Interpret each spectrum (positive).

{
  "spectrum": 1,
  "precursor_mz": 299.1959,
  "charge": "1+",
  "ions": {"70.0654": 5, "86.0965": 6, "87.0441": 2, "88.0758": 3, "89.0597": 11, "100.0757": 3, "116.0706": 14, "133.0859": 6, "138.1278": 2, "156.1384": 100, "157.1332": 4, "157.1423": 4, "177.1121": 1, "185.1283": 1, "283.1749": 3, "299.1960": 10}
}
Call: Best ion formula, uncertain: C15H27N2O4+. Likely class: Carboxylic acids and derivatives. Observed at 1.6 min.
Peak assignments: m/z 299.1960 precursor | m/z 156.1384 C9H18NO+ | m/z 116.0706 C5H10NO2+ | m/z 86.0965 C5H12N+ | m/z 70.0654 C4H8N+

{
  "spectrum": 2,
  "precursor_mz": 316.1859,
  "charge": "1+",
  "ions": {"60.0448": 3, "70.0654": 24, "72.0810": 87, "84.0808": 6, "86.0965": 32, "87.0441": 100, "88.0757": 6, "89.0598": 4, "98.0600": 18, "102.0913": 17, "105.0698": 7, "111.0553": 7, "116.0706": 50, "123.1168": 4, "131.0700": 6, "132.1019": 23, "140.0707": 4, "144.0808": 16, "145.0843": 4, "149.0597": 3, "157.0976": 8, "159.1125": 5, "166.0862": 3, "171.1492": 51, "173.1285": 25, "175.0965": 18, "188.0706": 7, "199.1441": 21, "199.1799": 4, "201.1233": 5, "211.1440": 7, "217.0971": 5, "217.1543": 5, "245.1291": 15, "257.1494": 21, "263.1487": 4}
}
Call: C14H26N3O5+; most likely C14H25N3O5 as [M+H]+. No structure assigned. Observed at 1.7 min.
Peak assignments: m/z 257.1494 C12H21N2O4+ (loss of C2H5NO) | m/z 245.1291 C14H17N2O2+ (loss of H9NO3) | m/z 217.1543 C10H21N2O3+ (loss of C4H5NO2) | m/z 217.0971 C12H13N2O2+ (loss of C2H13NO3) | m/z 211.1440 C11H19N2O2+ | m/z 201.1233 C9H17N2O3+ | m/z 199.1799 C11H23N2O+ | m/z 199.1441 C10H19N2O2+ | m/z 188.0706 C11H10NO2+ | m/z 175.0965 C8H15O4+ | m/z 173.1285 C8H17N2O2+ | m/z 171.1492 C9H19N2O+ | m/z 159.1125 C7H15N2O2+ | m/z 157.0976 C7H13N2O2+ | m/z 144.0808 C10H10N+ | m/z 140.0707 C7H10NO2+ | m/z 132.1019 C6H14NO2+ | m/z 131.0700 C6H11O3+ | m/z 116.0706 C5H10NO2+ | m/z 111.0553 C5H7N2O+ | m/z 105.0698 C8H9+ | m/z 102.0913 C5H12NO+ | m/z 98.0600 C5H8NO+ | m/z 88.0757 C4H10NO+ | m/z 87.0441 C4H7O2+ | m/z 86.0965 C5H12N+ | m/z 84.0808 C5H10N+ | m/z 72.0810 C4H10N+ | m/z 70.0654 C4H8N+

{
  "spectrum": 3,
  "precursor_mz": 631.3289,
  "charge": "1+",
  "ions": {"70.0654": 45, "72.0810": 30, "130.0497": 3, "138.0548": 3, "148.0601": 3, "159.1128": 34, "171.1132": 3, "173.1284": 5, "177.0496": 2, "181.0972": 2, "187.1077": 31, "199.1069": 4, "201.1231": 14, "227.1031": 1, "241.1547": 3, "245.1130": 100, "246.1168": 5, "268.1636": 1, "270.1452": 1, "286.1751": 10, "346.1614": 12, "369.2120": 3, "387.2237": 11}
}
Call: C27H47N6O11+; most likely C27H46N6O11 as [M+H]+. No structure assigned. Observed at 1.7 min.
Peak assignments: m/z 346.1614 C14H24N3O7+ | m/z 286.1751 C13H24N3O4+ | m/z 245.1130 C10H17N2O5+ | m/z 201.1231 C9H17N2O3+ | m/z 187.1077 C8H15N2O3+ | m/z 173.1284 C8H17N2O2+ | m/z 159.1128 C7H15N2O2+ | m/z 72.0810 C4H10N+ | m/z 70.0654 C4H8N+

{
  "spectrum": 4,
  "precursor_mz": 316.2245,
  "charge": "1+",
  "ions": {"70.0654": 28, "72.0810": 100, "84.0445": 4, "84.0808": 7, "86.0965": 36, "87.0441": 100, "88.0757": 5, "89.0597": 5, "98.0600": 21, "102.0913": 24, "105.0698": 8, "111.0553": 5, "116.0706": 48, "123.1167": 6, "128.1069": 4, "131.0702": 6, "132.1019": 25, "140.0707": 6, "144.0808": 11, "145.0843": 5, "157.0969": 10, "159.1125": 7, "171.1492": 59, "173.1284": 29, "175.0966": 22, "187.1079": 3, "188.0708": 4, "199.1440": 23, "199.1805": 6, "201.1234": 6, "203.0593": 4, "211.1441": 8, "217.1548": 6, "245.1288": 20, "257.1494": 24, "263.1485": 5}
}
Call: C15H30N3O4+; most likely C15H29N3O4 as [M+H]+. No structure assigned. Observed at 1.7 min.
Peak assignments: m/z 257.1494 C12H21N2O4+ (loss of C3H9N) | m/z 217.1548 C10H21N2O3+ (loss of C5H9NO) | m/z 211.1441 C11H19N2O2+ | m/z 201.1234 C9H17N2O3+ | m/z 199.1805 C11H23N2O+ | m/z 199.1440 C10H19N2O2+ | m/z 175.0966 C8H15O4+ | m/z 173.1284 C8H17N2O2+ | m/z 171.1492 C9H19N2O+ | m/z 159.1125 C7H15N2O2+ | m/z 157.0969 C7H13N2O2+ | m/z 144.0808 C10H10N+ | m/z 140.0707 C7H10NO2+ | m/z 132.1019 C6H14NO2+ | m/z 131.0702 C6H11O3+ | m/z 123.1167 C9H15+ | m/z 116.0706 C5H10NO2+ | m/z 111.0553 C5H7N2O+ | m/z 105.0698 C8H9+ | m/z 102.0913 C5H12NO+ | m/z 98.0600 C5H8NO+ | m/z 88.0757 C4H10NO+ | m/z 87.0441 C4H7O2+ | m/z 86.0965 C5H12N+ | m/z 84.0808 C5H10N+ | m/z 72.0810 C4H10N+ | m/z 70.0654 C4H8N+
Possible structures for C15H29N3O4 [M+H]+ (probability): CC(C)C(N)C(=O)NC(C(=O)NC(C(=O)O)C(C)C)C(C)C 10% | other 90%

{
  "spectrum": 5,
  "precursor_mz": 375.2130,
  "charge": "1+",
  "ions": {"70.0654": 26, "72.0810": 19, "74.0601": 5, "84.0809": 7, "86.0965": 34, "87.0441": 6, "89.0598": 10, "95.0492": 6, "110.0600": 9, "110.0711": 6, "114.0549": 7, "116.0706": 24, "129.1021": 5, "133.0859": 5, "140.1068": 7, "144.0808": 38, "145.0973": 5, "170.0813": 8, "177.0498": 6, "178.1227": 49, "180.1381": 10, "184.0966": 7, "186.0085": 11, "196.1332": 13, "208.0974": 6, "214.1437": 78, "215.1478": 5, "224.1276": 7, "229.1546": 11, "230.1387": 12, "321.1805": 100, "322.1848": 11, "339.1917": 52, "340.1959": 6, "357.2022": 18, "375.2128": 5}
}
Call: C17H31N2O7+; most likely C17H30N2O7 as [M+H]+. No structure assigned. Likely class: Carboxylic acids and derivatives. Observed at 1.7 min.
Peak assignments: m/z 375.2128 precursor | m/z 357.2022 C17H29N2O6+ (loss of H2O) | m/z 339.1917 C17H27N2O5+ (loss of 2 H2O) | m/z 321.1805 C17H25N2O4+ (loss of 3 H2O) | m/z 230.1387 C11H20NO4+ | m/z 229.1546 C11H21N2O3+ | m/z 224.1276 C12H18NO3+ | m/z 214.1437 C11H20NO3+ | m/z 196.1332 C11H18NO2+ | m/z 184.0966 C9H14NO3+ | m/z 180.1381 C11H18NO+ | m/z 178.1227 C11H16NO+ | m/z 177.0498 C5H9N2O5+ | m/z 170.0813 C8H12NO3+ | m/z 145.0973 C6H13N2O2+ | m/z 144.0808 C10H10N+ | m/z 140.1068 C8H14NO+ | m/z 129.1021 C6H13N2O+ | m/z 116.0706 C5H10NO2+ | m/z 114.0549 C5H8NO2+ | m/z 110.0600 C6H8NO+ | m/z 95.0492 C6H7O+ | m/z 89.0598 C4H9O2+ | m/z 87.0441 C4H7O2+ | m/z 86.0965 C5H12N+ | m/z 84.0809 C5H10N+ | m/z 74.0601 C3H8NO+ | m/z 72.0810 C4H10N+ | m/z 70.0654 C4H8N+

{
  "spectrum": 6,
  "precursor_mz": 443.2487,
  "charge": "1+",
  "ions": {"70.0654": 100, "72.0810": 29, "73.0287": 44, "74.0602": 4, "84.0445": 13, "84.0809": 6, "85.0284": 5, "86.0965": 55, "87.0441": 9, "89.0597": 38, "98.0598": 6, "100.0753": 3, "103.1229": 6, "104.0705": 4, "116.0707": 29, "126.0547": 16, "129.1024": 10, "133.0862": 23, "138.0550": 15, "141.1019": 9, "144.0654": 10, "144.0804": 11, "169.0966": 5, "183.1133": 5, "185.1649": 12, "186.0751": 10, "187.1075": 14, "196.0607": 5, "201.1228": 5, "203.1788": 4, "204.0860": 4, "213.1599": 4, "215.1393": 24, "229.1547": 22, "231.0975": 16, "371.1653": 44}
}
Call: C20H35N4O7+; most likely C20H34N4O7 as [M+H]+. No structure assigned. Likely class: Polypeptides. Observed at 1.8 min.
Peak assignments: m/z 231.0975 C9H15N2O5+ | m/z 229.1547 C11H21N2O3+ | m/z 215.1393 C10H19N2O3+ | m/z 204.0860 C8H14NO5+ | m/z 203.1788 C15H23+ | m/z 201.1228 C9H17N2O3+ | m/z 196.0607 C9H10NO4+ | m/z 187.1075 C8H15N2O3+ | m/z 185.1649 C10H21N2O+ | m/z 183.1133 C9H15N2O2+ | m/z 169.0966 C8H13N2O2+ | m/z 144.0804 C10H10N+ | m/z 144.0654 C6H10NO3+ | m/z 141.1019 C7H13N2O+ | m/z 138.0550 C7H8NO2+ | m/z 129.1024 C6H13N2O+ | m/z 126.0547 C6H8NO2+ | m/z 116.0707 C5H10NO2+ | m/z 104.0705 C4H10NO2+ | m/z 103.1229 C5H15N2+ | m/z 98.0598 C5H8NO+ | m/z 89.0597 C4H9O2+ | m/z 87.0441 C4H7O2+ | m/z 86.0965 C5H12N+ | m/z 85.0284 C4H5O2+ | m/z 84.0809 C5H10N+ | m/z 84.0445 C4H6NO+ | m/z 74.0602 C3H8NO+ | m/z 73.0287 C3H5O2+ | m/z 72.0810 C4H10N+ | m/z 70.0654 C4H8N+

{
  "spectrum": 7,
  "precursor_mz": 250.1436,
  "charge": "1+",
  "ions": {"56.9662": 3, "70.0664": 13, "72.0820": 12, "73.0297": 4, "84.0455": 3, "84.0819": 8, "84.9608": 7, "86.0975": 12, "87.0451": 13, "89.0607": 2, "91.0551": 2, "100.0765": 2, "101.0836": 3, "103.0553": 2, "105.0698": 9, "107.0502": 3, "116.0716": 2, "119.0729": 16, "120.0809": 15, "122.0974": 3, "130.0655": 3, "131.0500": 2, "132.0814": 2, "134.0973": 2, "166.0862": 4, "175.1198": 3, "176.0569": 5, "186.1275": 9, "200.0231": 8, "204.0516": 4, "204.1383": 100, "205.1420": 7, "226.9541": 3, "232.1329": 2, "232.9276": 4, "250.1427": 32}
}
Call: Composition C14H20NO3+; not identified further. Observed at 1.9 min.
Peak assignments: m/z 250.1427 precursor | m/z 204.1383 C13H18NO+ (loss of CH2O2) | m/z 186.1275 C13H16N+ (loss of CH2O2 + H2O) | m/z 120.0809 C8H10N+ | m/z 119.0729 C8H9N+• | m/z 105.0698 C8H9+

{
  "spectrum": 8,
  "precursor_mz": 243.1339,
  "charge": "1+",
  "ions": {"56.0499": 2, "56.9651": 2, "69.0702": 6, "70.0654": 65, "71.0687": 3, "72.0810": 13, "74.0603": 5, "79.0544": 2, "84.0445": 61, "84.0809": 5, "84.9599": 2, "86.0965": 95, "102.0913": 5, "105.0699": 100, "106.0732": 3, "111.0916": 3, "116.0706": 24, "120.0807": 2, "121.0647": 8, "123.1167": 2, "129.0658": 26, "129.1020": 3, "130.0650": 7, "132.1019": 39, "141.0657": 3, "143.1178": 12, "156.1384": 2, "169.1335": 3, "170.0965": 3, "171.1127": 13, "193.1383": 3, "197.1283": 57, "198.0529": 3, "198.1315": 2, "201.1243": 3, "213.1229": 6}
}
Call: Composition C11H19N2O4+; not identified further. Likely class: Carboxylic acids and derivatives. Observed at 1.9 min.
Peak assignments: m/z 213.1229 C10H17N2O3+ (loss of CH2O) | m/z 197.1283 C10H17N2O2+ (loss of CH2O2) | m/z 171.1127 C8H15N2O2+ (loss of C3H4O2) | m/z 143.1178 C7H15N2O+ | m/z 132.1019 C6H14NO2+ | m/z 130.0650 C9H8N+ | m/z 129.0658 C5H9N2O2+ | m/z 121.0647 C8H9O+ | m/z 116.0706 C5H10NO2+ | m/z 105.0699 C8H9+ | m/z 102.0913 C5H12NO+ | m/z 86.0965 C5H12N+ | m/z 84.0809 C5H10N+ | m/z 84.0445 C4H6NO+ | m/z 74.0603 C3H8NO+ | m/z 72.0810 C4H10N+ | m/z 70.0654 C4H8N+ | m/z 69.0702 C5H9+

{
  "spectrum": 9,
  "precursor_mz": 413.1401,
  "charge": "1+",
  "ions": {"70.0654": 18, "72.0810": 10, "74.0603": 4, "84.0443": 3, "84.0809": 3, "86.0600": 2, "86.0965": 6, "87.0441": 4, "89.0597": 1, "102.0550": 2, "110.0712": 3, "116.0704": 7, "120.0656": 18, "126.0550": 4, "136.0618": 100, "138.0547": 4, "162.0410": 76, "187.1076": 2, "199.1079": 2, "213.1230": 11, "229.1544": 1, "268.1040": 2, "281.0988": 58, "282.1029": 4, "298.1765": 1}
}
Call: Tentative: N6-Threonylcarbamoyladenosine (C15H20N6O8, [M+H]+), CC(O)C(NC(=O)Nc1ncnc2c1ncn2C1OC(CO)C(O)C1O)C(=O)O, or a close isomer. (Purine nucleosides). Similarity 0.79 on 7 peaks. Observed at 1.9 min.
Peak assignments: m/z 281.0988 C10H13N6O4+ | m/z 162.0410 C6H4N5O+ | m/z 136.0618 C5H6N5+ | m/z 120.0656 C4H10NO3+ | m/z 102.0550 C4H8NO2+ | m/z 74.0603 C3H8NO+

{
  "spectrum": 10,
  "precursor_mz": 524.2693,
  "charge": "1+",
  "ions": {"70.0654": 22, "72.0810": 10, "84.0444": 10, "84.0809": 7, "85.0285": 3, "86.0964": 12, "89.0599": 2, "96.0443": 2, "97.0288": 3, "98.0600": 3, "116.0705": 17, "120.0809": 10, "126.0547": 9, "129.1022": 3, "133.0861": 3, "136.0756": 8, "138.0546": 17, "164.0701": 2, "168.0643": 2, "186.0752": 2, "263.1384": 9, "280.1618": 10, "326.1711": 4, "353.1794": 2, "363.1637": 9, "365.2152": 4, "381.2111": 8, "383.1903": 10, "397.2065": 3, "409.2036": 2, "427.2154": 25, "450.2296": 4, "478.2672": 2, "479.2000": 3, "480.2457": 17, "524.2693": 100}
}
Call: C22H39N5NaO8+; most likely C22H39N5O8 as [M+Na]+. No structure assigned. Observed at 1.9 min.
Peak assignments: m/z 524.2693 precursor | m/z 427.2154 C17H32N4NaO7+ (loss of C5H7NO) | m/z 383.1903 C15H28N4NaO6+ | m/z 381.2111 C16H30N4NaO5+ | m/z 365.2152 C16H30N4NaO4+ | m/z 363.1637 C15H24N4NaO5+ | m/z 353.1794 C14H26N4NaO5+ | m/z 326.1711 C15H24N3O5+ | m/z 280.1618 C9H22N5O5+ | m/z 263.1384 C14H19N2O3+ | m/z 164.0701 C9H10NO2+ | m/z 138.0546 C7H8NO2+ | m/z 136.0756 C8H10NO+ | m/z 129.1022 C6H13N2O+ | m/z 126.0547 C6H8NO2+ | m/z 120.0809 C8H10N+ | m/z 116.0705 C5H10NO2+ | m/z 98.0600 C5H8NO+ | m/z 97.0288 C5H5O2+ | m/z 96.0443 C5H6NO+ | m/z 89.0599 C4H9O2+ | m/z 86.0964 C5H12N+ | m/z 85.0285 C4H5O2+ | m/z 84.0809 C5H10N+ | m/z 84.0444 C4H6NO+ | m/z 72.0810 C4H10N+ | m/z 70.0654 C4H8N+

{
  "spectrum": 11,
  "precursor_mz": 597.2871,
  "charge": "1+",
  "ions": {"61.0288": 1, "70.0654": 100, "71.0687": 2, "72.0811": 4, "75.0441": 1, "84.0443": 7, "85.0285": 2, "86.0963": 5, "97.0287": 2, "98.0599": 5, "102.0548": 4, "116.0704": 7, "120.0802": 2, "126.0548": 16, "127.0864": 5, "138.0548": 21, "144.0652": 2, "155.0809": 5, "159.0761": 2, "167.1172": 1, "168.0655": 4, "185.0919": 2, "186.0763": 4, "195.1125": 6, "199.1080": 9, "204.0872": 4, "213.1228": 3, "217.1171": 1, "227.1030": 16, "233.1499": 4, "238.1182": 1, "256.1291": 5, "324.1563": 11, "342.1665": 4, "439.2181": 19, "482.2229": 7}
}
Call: C26H41N6O10+; most likely C26H40N6O10 as [M+H]+. No structure assigned. Likely class: Polypeptides. Observed at 2.0 min.
Peak assignments: m/z 482.2229 C21H32N5O8+ | m/z 439.2181 C20H31N4O7+ | m/z 342.1665 C15H24N3O6+ | m/z 324.1563 C15H22N3O5+ | m/z 256.1291 C11H18N3O4+ | m/z 199.1080 C9H15N2O3+ | m/z 195.1125 C10H15N2O2+ | m/z 168.0655 C8H10NO3+ | m/z 155.0809 C7H11N2O2+ | m/z 138.0548 C7H8NO2+ | m/z 127.0864 C6H11N2O+ | m/z 126.0548 C6H8NO2+ | m/z 116.0704 C5H10NO2+ | m/z 102.0548 C4H8NO2+ | m/z 98.0599 C5H8NO+ | m/z 86.0963 C5H12N+ | m/z 84.0443 C4H6NO+ | m/z 72.0811 C4H10N+ | m/z 70.0654 C4H8N+

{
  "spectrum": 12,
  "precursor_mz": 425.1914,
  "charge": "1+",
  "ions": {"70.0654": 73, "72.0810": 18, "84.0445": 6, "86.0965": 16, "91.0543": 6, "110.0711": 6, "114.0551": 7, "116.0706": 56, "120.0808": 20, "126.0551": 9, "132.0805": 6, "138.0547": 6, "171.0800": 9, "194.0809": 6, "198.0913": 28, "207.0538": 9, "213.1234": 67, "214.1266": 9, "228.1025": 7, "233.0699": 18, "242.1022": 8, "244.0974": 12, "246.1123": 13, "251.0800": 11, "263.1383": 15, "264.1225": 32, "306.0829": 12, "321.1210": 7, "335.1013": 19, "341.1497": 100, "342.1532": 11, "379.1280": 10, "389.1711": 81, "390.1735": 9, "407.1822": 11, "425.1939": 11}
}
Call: C20H29N2O8+; most likely C20H28N2O8 as [M+H]+. No structure assigned. Likely class: Carboxylic acids and derivatives. Observed at 2.0 min.
Peak assignments: m/z 425.1939 precursor | m/z 407.1822 C20H27N2O7+ (loss of H2O) | m/z 389.1711 C20H25N2O6+ (loss of 2 H2O) | m/z 341.1497 C19H21N2O4+ (loss of CH8O4) | m/z 335.1013 C16H17NO7+• | m/z 264.1225 C14H18NO4+ | m/z 263.1383 C14H19N2O3+ | m/z 246.1123 C14H16NO3+ | m/z 244.0974 C14H14NO3+ | m/z 242.1022 C11H16NO5+ | m/z 233.0699 C15H9N2O+ | m/z 228.1025 C14H14NO2+ | m/z 213.1234 C10H17N2O3+ | m/z 198.0913 C13H12NO+ | m/z 194.0809 C10H12NO3+ | m/z 171.0800 C12H11O+ | m/z 138.0547 C7H8NO2+ | m/z 132.0805 C9H10N+ | m/z 126.0551 C6H8NO2+ | m/z 120.0808 C8H10N+ | m/z 116.0706 C5H10NO2+ | m/z 114.0551 C5H8NO2+ | m/z 91.0543 C7H7+ | m/z 86.0965 C5H12N+ | m/z 84.0445 C4H6NO+ | m/z 72.0810 C4H10N+ | m/z 70.0654 C4H8N+
Possible structures for C20H28N2O8 [M+H]+ (probability): O=C(CNC(Cc1ccccc1)C(=O)N1CCCC1C(=O)O)C(O)C(O)C(O)CO (in silico) 9% | O=C(O)C1CCCN1C(=O)C(Cc1ccccc1)NCC1(O)OC(CO)C(O)C1O (in silico) 3% | other 88%

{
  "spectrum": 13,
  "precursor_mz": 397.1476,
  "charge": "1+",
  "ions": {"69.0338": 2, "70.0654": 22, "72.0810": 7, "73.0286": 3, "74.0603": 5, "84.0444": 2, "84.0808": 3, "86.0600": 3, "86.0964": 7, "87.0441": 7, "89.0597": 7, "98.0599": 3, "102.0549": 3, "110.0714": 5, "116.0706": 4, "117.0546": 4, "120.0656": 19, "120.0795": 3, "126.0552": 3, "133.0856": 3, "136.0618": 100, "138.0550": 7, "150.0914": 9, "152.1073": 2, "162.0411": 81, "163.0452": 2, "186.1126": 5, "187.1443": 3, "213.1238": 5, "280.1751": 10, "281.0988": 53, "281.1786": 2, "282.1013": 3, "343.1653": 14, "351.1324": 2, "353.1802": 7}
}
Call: C15H21N6O7+; most likely C15H20N6O7 as [M+H]+. No structure assigned. Likely class: Purine nucleosides. Observed at 2.0 min.
Peak assignments: m/z 281.0988 C10H13N6O4+ | m/z 213.1238 C10H17N2O3+ | m/z 186.1126 C9H16NO3+ | m/z 162.0411 C6H4N5O+ | m/z 150.0914 C9H12NO+ | m/z 138.0550 C7H8NO2+ | m/z 136.0618 C5H6N5+ | m/z 120.0656 C4H10NO3+ | m/z 116.0706 C5H10NO2+ | m/z 110.0714 C5H8N3+ | m/z 89.0597 C4H9O2+ | m/z 87.0441 C4H7O2+ | m/z 86.0964 C5H12N+ | m/z 74.0603 C3H8NO+ | m/z 72.0810 C4H10N+ | m/z 70.0654 C4H8N+
Possible structures for C15H20N6O7 [M+H]+ (probability): CC(O)C(NC(=O)Nc1ncnc2c1ncn2C1CC(O)C(CO)O1)C(=O)O (in silico) 22% | other 78%

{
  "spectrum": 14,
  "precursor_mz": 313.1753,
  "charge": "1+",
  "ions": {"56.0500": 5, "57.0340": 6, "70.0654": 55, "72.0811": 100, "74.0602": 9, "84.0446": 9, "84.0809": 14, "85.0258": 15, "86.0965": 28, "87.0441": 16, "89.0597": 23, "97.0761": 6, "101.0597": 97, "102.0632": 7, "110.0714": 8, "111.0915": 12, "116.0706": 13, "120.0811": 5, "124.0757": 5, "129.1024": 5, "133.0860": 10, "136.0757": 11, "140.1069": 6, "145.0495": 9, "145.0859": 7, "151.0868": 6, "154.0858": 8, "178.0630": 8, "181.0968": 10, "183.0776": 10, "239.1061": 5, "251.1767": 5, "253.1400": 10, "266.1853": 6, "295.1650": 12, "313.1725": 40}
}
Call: Best ion formula, uncertain: C15H25N2O5+. Observed at 2.0 min.
Peak assignments: m/z 313.1725 precursor | m/z 295.1650 C15H23N2O4+ (loss of H2O) | m/z 181.0968 C9H13N2O2+ | m/z 154.0858 C8H12NO2+ | m/z 151.0868 C8H11N2O+ | m/z 145.0859 C7H13O3+ | m/z 145.0495 C6H9O4+ | m/z 140.1069 C8H14NO+ | m/z 136.0757 C8H10NO+ | m/z 129.1024 C6H13N2O+ | m/z 124.0757 C7H10NO+ | m/z 120.0811 C8H10N+ | m/z 116.0706 C5H10NO2+ | m/z 111.0915 C6H11N2+ | m/z 101.0597 C5H9O2+ | m/z 97.0761 C5H9N2+ | m/z 89.0597 C4H9O2+ | m/z 87.0441 C4H7O2+ | m/z 86.0965 C5H12N+ | m/z 84.0809 C5H10N+ | m/z 84.0446 C4H6NO+ | m/z 74.0602 C3H8NO+ | m/z 72.0811 C4H10N+ | m/z 70.0654 C4H8N+ | m/z 57.0340 C3H5O+ | m/z 56.0500 C3H6N+

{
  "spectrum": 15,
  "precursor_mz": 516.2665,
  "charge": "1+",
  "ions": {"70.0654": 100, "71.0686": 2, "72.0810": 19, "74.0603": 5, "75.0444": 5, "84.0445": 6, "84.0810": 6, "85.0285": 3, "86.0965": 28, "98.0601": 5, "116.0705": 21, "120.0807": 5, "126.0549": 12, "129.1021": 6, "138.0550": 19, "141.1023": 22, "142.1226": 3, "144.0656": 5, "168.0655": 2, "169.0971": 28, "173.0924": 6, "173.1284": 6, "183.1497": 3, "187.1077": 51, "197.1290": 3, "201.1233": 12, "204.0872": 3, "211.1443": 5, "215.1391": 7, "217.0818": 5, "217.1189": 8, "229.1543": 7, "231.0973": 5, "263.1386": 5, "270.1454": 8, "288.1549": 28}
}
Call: C22H38N5O9+; most likely C22H37N5O9 as [M+H]+. No structure assigned. Likely class: Polypeptides. Observed at 2.0 min.
Peak assignments: m/z 288.1549 C12H22N3O5+ | m/z 270.1454 C12H20N3O4+ | m/z 263.1386 C14H19N2O3+ | m/z 231.0973 C9H15N2O5+ | m/z 229.1543 C11H21N2O3+ | m/z 217.1189 C9H17N2O4+ | m/z 217.0818 C8H13N2O5+ | m/z 215.1391 C10H19N2O3+ | m/z 211.1443 C11H19N2O2+ | m/z 201.1233 C9H17N2O3+ | m/z 187.1077 C8H15N2O3+ | m/z 173.1284 C8H17N2O2+ | m/z 173.0924 C7H13N2O3+ | m/z 169.0971 C8H13N2O2+ | m/z 144.0656 C6H10NO3+ | m/z 141.1023 C7H13N2O+ | m/z 138.0550 C7H8NO2+ | m/z 129.1021 C6H13N2O+ | m/z 126.0549 C6H8NO2+ | m/z 120.0807 C8H10N+ | m/z 116.0705 C5H10NO2+ | m/z 98.0601 C5H8NO+ | m/z 86.0965 C5H12N+ | m/z 84.0810 C5H10N+ | m/z 84.0445 C4H6NO+ | m/z 75.0444 C3H7O2+ | m/z 74.0603 C3H8NO+ | m/z 72.0810 C4H10N+ | m/z 70.0654 C4H8N+
Possible structures for C22H37N5O9 [M+H]+ (probability): CC(C)CC(NC(=O)C(N)CC(=O)O)C(=O)N1CCCC1C(=O)NC(C)C(=O)NC(C(=O)O)C(C)O (in silico) 6% | CCC(C)C(NC(=O)C(N)CC(=O)O)C(=O)N1CCCC1C(=O)NC(C)C(=O)NC(C(=O)O)C(C)O (in silico) 5% | other 89%

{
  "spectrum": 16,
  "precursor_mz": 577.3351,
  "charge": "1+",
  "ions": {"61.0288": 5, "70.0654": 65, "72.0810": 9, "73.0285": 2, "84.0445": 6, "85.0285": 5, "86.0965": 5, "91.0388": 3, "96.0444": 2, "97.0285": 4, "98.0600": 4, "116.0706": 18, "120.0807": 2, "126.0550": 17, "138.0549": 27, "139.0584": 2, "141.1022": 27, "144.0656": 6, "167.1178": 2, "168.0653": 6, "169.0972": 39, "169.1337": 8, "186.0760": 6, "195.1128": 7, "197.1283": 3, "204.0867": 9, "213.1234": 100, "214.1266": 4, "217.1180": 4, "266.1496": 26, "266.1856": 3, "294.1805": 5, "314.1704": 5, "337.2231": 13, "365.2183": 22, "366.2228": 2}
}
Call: C28H45N6O7+; most likely C28H44N6O7 as [M+H]+. No structure assigned. Likely class: Polypeptides. Observed at 2.0 min.
Peak assignments: m/z 365.2183 C18H29N4O4+ | m/z 314.1704 C14H24N3O5+ | m/z 294.1805 C15H24N3O3+ | m/z 266.1496 C13H20N3O3+ | m/z 213.1234 C10H17N2O3+ | m/z 204.0867 C8H14NO5+ | m/z 195.1128 C10H15N2O2+ | m/z 186.0760 C8H12NO4+ | m/z 169.1337 C9H17N2O+ | m/z 169.0972 C8H13N2O2+ | m/z 168.0653 C8H10NO3+ | m/z 144.0656 C6H10NO3+ | m/z 141.1022 C7H13N2O+ | m/z 138.0549 C7H8NO2+ | m/z 126.0550 C6H8NO2+ | m/z 116.0706 C5H10NO2+ | m/z 98.0600 C5H8NO+ | m/z 86.0965 C5H12N+ | m/z 85.0285 C4H5O2+ | m/z 84.0445 C4H6NO+ | m/z 72.0810 C4H10N+ | m/z 70.0654 C4H8N+ | m/z 61.0288 C2H5O2+
Possible structures for C28H44N6O7 [M+H]+ (probability): CC(N)C(=O)N1CCCC1C(=O)N1CCCC1C(=O)NC(C(=O)N1CCCC1C(=O)N1CCCC1C(=O)O)C(C)C (in silico) 19% | other 81%

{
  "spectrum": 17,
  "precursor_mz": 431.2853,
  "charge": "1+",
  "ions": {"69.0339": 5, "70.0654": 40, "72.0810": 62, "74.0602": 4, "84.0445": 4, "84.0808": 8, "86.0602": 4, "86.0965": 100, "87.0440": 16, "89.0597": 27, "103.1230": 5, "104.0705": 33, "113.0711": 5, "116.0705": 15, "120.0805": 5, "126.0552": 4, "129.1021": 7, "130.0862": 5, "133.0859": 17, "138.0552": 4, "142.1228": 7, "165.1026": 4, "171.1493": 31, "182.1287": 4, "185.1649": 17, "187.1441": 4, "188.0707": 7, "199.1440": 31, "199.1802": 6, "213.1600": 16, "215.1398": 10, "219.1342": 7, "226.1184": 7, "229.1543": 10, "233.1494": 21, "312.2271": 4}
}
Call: C20H39N4O6+; most likely C20H38N4O6 as [M+H]+. No structure assigned. Observed at 2.1 min.
Peak assignments: m/z 312.2271 C16H30N3O3+ | m/z 233.1494 C10H21N2O4+ | m/z 229.1543 C11H21N2O3+ | m/z 226.1184 C10H16N3O3+ | m/z 219.1342 C9H19N2O4+ | m/z 215.1398 C10H19N2O3+ | m/z 213.1600 C11H21N2O2+ | m/z 199.1802 C11H23N2O+ | m/z 199.1440 C10H19N2O2+ | m/z 188.0707 C11H10NO2+ | m/z 187.1441 C9H19N2O2+ | m/z 185.1649 C10H21N2O+ | m/z 182.1287 C9H16N3O+ | m/z 171.1493 C9H19N2O+ | m/z 165.1026 C9H13N2O+ | m/z 142.1228 C8H16NO+ | m/z 138.0552 C7H8NO2+ | m/z 130.0862 C6H12NO2+ | m/z 129.1021 C6H13N2O+ | m/z 126.0552 C6H8NO2+ | m/z 120.0805 C8H10N+ | m/z 116.0705 C5H10NO2+ | m/z 113.0711 C5H9N2O+ | m/z 104.0705 C4H10NO2+ | m/z 103.1230 C5H15N2+ | m/z 89.0597 C4H9O2+ | m/z 87.0440 C4H7O2+ | m/z 86.0965 C5H12N+ | m/z 84.0808 C5H10N+ | m/z 84.0445 C4H6NO+ | m/z 74.0602 C3H8NO+ | m/z 72.0810 C4H10N+ | m/z 70.0654 C4H8N+ | m/z 69.0339 C4H5O+

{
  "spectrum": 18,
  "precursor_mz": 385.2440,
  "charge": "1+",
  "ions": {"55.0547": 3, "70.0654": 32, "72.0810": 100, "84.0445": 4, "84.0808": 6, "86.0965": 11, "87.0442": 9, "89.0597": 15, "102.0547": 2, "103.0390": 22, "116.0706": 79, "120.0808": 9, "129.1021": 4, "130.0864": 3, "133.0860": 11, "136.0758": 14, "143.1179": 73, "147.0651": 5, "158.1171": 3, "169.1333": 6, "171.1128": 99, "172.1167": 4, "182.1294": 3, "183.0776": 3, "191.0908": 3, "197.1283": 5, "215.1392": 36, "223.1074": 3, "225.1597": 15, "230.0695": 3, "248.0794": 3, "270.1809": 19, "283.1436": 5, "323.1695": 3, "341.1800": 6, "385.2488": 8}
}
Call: C18H33N4O5+; most likely C18H32N4O5 as [M+H]+. No structure assigned. Observed at 2.1 min.
Peak assignments: m/z 385.2488 precursor | m/z 270.1809 C13H24N3O3+ | m/z 225.1597 C12H21N2O2+ | m/z 215.1392 C10H19N2O3+ | m/z 197.1283 C10H17N2O2+ | m/z 171.1128 C8H15N2O2+ | m/z 169.1333 C9H17N2O+ | m/z 147.0651 C6H11O4+ | m/z 143.1179 C7H15N2O+ | m/z 136.0758 C8H10NO+ | m/z 129.1021 C6H13N2O+ | m/z 120.0808 C8H10N+ | m/z 116.0706 C5H10NO2+ | m/z 103.0390 C4H7O3+ | m/z 87.0442 C4H7O2+ | m/z 86.0965 C5H12N+ | m/z 84.0808 C5H10N+ | m/z 84.0445 C4H6NO+ | m/z 72.0810 C4H10N+ | m/z 70.0654 C4H8N+

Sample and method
Organism: Homo sapiens
MS platform: Q Exactive
Study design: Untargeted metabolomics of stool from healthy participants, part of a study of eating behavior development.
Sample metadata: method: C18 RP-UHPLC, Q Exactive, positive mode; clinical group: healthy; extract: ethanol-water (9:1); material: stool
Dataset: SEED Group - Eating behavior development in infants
